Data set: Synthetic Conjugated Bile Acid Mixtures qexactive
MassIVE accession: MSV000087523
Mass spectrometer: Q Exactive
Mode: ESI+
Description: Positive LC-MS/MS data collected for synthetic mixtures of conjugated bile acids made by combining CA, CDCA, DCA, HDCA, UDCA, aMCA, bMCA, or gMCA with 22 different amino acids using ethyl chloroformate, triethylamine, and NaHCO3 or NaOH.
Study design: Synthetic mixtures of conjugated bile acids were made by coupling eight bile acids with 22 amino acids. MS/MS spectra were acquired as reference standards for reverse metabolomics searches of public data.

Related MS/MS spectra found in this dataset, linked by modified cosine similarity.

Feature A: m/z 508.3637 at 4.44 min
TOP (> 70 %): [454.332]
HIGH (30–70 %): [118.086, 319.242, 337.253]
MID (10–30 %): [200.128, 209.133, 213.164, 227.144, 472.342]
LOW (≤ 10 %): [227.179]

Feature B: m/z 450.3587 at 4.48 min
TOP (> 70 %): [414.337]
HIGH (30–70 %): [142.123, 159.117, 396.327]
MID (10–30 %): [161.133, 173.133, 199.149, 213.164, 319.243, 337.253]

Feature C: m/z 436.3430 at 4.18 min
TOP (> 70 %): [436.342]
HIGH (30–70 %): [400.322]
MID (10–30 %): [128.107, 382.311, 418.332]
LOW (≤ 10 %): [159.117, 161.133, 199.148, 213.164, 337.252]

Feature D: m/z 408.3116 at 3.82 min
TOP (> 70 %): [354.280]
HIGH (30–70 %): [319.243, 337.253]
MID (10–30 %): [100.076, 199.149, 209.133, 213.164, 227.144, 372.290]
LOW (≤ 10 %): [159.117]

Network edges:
A vs D: delta m/z 100.052, +C5H8O2
B vs D: delta m/z 42.047, +C3H6
B vs C: delta m/z 14.016, +CH2

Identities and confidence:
A: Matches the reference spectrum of Val-CA. Formula C29H49NO6, ion [M+H]+, structure CC(C)C(NC(=O)CCC(C)C1CCC2C3C(O)CC4CC(O)CCC4(C)C3CC(O)C12C)C(=O)O.
D: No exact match. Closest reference: glycocholic acid, CC(CCC(=O)NCC(=O)O)C1CCC2C3C(O)CC4CC(O)CCC4(C)C3CC(O)C12C ([M+H]+ 466.3163), shifted by -58.0055 (-C2H2O2). So [M+H]+ of C24H41NO4. The link is tentative.
B: Peaks explained: 414.337 C27H44NO2+, 396.327 C27H42NO+. Composition C27H48NO4+; not identified further. Class: Steroids and steroid derivatives. Confidence 1.00.
C: Ion C26H46NO4+, likely [M+H]+ of C26H45NO4; structure open. Class: Steroids and steroid derivatives.
